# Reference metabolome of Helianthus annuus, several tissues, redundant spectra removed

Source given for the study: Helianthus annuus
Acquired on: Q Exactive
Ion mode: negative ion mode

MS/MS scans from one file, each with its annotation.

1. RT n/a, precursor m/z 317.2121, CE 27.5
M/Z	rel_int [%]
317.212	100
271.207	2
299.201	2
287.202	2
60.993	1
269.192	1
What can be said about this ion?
The ion is C20H29O3-.
Assigned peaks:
  317.212 = C20H29O3- (precursor)
  287.202 = C19H27O2- (CH2O lost)
  271.207 = C19H27O- (CH2O2 lost)
  269.192 = C19H25O- (CH4O2 lost)
  60.993 = CHO3-

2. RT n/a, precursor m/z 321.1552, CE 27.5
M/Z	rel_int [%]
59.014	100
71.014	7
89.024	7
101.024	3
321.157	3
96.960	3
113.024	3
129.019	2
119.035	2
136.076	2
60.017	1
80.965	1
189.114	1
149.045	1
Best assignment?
Likely formula C14H26O8 ([M-H]-, ion C14H25O8-).
Assigned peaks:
  321.157 = C14H25O8- (precursor)
  89.024 = C3H5O3-
  71.014 = C3H3O2-
  59.014 = C2H3O2-

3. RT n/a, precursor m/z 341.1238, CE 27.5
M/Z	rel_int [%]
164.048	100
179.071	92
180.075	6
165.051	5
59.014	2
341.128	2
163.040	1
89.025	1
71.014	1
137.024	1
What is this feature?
Likely formula C16H22O8 ([M-H]-, ion C16H21O8-). Class: Organooxygen compounds.
Chance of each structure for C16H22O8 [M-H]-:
  Sphalleroside A, C=CCc1cc(O)c(OC)c(OC2OC(CO)C(O)C(O)C2O)c1 0.11
  C=CCc1cc(O)c(OC2OC(CO)C(O)C(O)C2O)c(OC)c1 (in silico) 0.06
  coniferin, COc1cc(C=CCO)ccc1OC1OC(CO)C(O)C(O)C1O 0.06
  C=CCc1cc(OC)c(O)c(OC2OC(CO)C(O)C(O)C2O)c1 (in silico) 0.05
  other 0.72
Assigned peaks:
  341.128 = C16H21O8- (precursor)
  179.071 = C10H11O3-
  164.048 = C9H8O3-•

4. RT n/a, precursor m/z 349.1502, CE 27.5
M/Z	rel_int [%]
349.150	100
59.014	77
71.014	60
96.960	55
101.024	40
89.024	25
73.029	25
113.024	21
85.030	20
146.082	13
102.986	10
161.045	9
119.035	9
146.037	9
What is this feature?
Likely formula C15H26O9 ([M-H]-, ion C15H25O9-).
Assigned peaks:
  349.150 = C15H25O9- (precursor)
  161.045 = C6H9O5-
  146.037 = C9H6O2-•
  119.035 = C4H7O4-
  113.024 = C5H5O3-
  101.024 = C4H5O3-
  89.024 = C3H5O3-
  85.030 = C4H5O2-
  73.029 = C3H5O2-
  71.014 = C3H3O2-
  59.014 = C2H3O2-

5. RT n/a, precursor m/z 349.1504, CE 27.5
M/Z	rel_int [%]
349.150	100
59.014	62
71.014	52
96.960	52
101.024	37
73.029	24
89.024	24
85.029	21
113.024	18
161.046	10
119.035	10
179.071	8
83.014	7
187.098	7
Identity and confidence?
Likely formula C15H26O9 ([M-H]-, ion C15H25O9-).
Assigned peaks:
  349.150 = C15H25O9- (precursor)
  187.098 = C9H15O4-
  179.071 = C10H11O3-
  161.046 = C6H9O5-
  119.035 = C4H7O4-
  113.024 = C5H5O3-
  101.024 = C4H5O3-
  89.024 = C3H5O3-
  85.029 = C4H5O2-
  83.014 = C4H3O2-
  73.029 = C3H5O2-
  71.014 = C3H3O2-
  59.014 = C2H3O2-

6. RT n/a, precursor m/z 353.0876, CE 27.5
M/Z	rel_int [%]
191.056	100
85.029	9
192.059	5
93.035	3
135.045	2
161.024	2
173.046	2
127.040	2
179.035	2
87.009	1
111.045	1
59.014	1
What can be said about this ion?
C16H18O9, seen as [M-H]-. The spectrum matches Chlorogenic Acid, O=C(C=Cc1ccc(O)c(O)c1)OC1CC(O)(C(=O)O)CC(O)C1O (MSI level 2). The spectrum does not separate it from 1-Caffeoylquinic acid (O=C(C=Cc1ccc(O)c(O)c1)OC1(C(=O)O)CC(O)C(O)C(O)C1).
Assigned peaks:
  191.056 = C7H11O6-
  161.024 = C9H5O3-
  135.045 = C8H7O2-
  127.040 = C6H7O3-
  111.045 = C6H7O2-
  93.035 = C6H5O-
  87.009 = C3H3O3-
  85.029 = C4H5O2-

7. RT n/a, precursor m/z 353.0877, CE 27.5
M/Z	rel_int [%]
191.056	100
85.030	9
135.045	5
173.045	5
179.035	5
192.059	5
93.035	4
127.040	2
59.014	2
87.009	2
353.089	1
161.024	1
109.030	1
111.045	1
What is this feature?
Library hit: Chlorogenic Acid; C16H18O9; [M-H]-; O=C(C=Cc1ccc(O)c(O)c1)OC1CC(O)(C(=O)O)CC(O)C1O. Alternative with the same formula: 1-Caffeoylquinic acid (O=C(C=Cc1ccc(O)c(O)c1)OC1(C(=O)O)CC(O)C(O)C(O)C1).
Assigned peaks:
  353.089 = C16H17O9- (precursor)
  191.056 = C7H11O6-
  179.035 = C9H7O4-
  173.045 = C7H9O5-
  161.024 = C9H5O3-
  135.045 = C8H7O2-
  127.040 = C6H7O3-
  111.045 = C6H7O2-
  109.030 = C6H5O2-
  93.035 = C6H5O-
  87.009 = C3H3O3-
  85.030 = C4H5O2-
  59.014 = C2H3O2-

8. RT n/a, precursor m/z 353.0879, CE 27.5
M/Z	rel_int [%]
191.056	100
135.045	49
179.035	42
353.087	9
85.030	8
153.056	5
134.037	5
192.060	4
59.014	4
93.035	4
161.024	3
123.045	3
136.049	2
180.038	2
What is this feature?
Putatively Chlorogenic Acid (C16H18O9, [M-H]-): O=C(C=Cc1ccc(O)c(O)c1)OC1CC(O)(C(=O)O)CC(O)C1O.
Assigned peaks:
  353.087 = C16H17O9- (precursor)
  191.056 = C7H11O6- quinate
  179.035 = C9H7O4- caffeate
  161.024 = C9H5O3-
  135.045 = C8H7O2-
  93.035 = C6H5O-
  85.030 = C4H5O2-
  59.014 = C2H3O2- acetate or sugar cross-ring ion
